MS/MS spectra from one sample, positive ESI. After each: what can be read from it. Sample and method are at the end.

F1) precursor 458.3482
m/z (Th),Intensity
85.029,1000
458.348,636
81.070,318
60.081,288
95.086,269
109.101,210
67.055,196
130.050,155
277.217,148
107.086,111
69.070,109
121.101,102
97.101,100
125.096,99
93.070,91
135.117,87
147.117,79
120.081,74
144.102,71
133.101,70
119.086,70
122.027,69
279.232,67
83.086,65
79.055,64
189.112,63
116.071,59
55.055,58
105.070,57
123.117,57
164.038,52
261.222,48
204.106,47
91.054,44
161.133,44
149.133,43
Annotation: CAR 18:1;O2, C25H47NO6, [M+H]+; acylcarnitine by its class-specific fragments. Observed at 3.7 min.
Peaks:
- 55.055 = C4H7+
- 60.081 = C3H10N+
- 67.055 = C5H7+
- 69.070 = C5H9+
- 79.055 = C6H7+
- 81.070 = C6H9+
- 83.086 = C6H11+
- 85.029 = C4H5O2+
- 91.054 = C7H7+
- 93.070 = C7H9+
- 95.086 = C7H11+
- 97.101 = C7H13+
- 105.070 = C8H9+
- 107.086 = C8H11+
- 109.101 = C8H13+
- 116.071 = C5H10NO2+
- 119.086 = C9H11+
- 120.081 = C8H10N+
- 121.101 = C9H13+
- 123.117 = C9H15+
- 125.096 = C8H13O+
- 130.050 = C5H8NO3+
- 133.101 = C10H13+
- 135.117 = C10H15+
- 144.102 = C7H14NO2+
- 147.117 = C11H15+
- 149.133 = C11H17+
- 161.133 = C12H17+
- 189.112 = C9H17O4+
- 279.232 = C18H31O2+
- 458.348 = precursor

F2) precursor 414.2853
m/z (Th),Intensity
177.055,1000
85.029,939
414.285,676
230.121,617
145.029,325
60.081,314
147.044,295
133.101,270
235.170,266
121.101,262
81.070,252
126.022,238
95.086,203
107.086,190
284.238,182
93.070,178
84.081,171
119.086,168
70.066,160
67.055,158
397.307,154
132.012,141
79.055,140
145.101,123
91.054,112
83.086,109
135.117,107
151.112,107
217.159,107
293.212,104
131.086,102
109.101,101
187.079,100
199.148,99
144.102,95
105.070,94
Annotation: Level 3: CAR 15:2;O2 | C22H39NO6 | [M+H]+. Observed at 3.7 min.
Peaks:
- 60.081 = C3H10N+
- 67.055 = C5H7+
- 70.066 = C4H8N+
- 79.055 = C6H7+
- 81.070 = C6H9+
- 83.086 = C6H11+
- 84.081 = C5H10N+
- 85.029 = C4H5O2+
- 91.054 = C7H7+
- 93.070 = C7H9+
- 95.086 = C7H11+
- 105.070 = C8H9+
- 107.086 = C8H11+
- 109.101 = C8H13+
- 119.086 = C9H11+
- 121.101 = C9H13+
- 131.086 = C10H11+
- 133.101 = C10H13+
- 135.117 = C10H15+
- 144.102 = C7H14NO2+
- 145.029 = C9H5O2+
- 145.101 = C11H13+
- 147.044 = C9H7O2+
- 151.112 = C10H15O+
- 177.055 = C10H9O3+
- 199.148 = C15H19+
- 217.159 = C15H21O+
- 235.170 = C15H23O2+
- 284.238 = C20H30N+
- 293.212 = C18H29O3+
- 414.285 = precursor

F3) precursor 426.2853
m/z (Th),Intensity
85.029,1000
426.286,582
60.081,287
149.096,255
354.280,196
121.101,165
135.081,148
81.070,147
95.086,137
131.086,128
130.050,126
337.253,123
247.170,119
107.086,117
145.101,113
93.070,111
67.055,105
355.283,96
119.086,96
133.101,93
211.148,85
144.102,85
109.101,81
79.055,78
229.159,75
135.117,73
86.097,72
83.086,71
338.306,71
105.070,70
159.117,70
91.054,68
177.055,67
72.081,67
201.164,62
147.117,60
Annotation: [M+H]+ of CAR 16:3;O2, C23H39NO6 (rule-based lipid annotation). Observed at 3.7 min.
Peaks:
- 60.081 = C3H10N+
- 67.055 = C5H7+
- 72.081 = C4H10N+
- 79.055 = C6H7+
- 81.070 = C6H9+
- 83.086 = C6H11+
- 85.029 = C4H5O2+
- 86.097 = C5H12N+
- 91.054 = C7H7+
- 93.070 = C7H9+
- 95.086 = C7H11+
- 105.070 = C8H9+
- 107.086 = C8H11+
- 109.101 = C8H13+
- 119.086 = C9H11+
- 121.101 = C9H13+
- 130.050 = C5H8NO3+
- 131.086 = C10H11+
- 133.101 = C10H13+
- 135.081 = C9H11O+
- 135.117 = C10H15+
- 144.102 = C7H14NO2+
- 145.101 = C11H13+
- 147.117 = C11H15+
- 149.096 = C10H13O+
- 159.117 = C12H15+
- 177.055 = C10H9O3+
- 201.164 = C15H21+
- 211.148 = C16H19+
- 229.159 = C16H21O+
- 247.170 = C16H23O2+
- 338.306 = C21H40NO2+
- 426.286 = precursor

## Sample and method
Source: Mus musculus
Mass spectrometer: Q Exactive
Material: feces
Method: C18 positive mode DDA Q Exactive
Title: Maternal Infant Mouse Antibiotics
Keywords: antibiotics, milk
Repository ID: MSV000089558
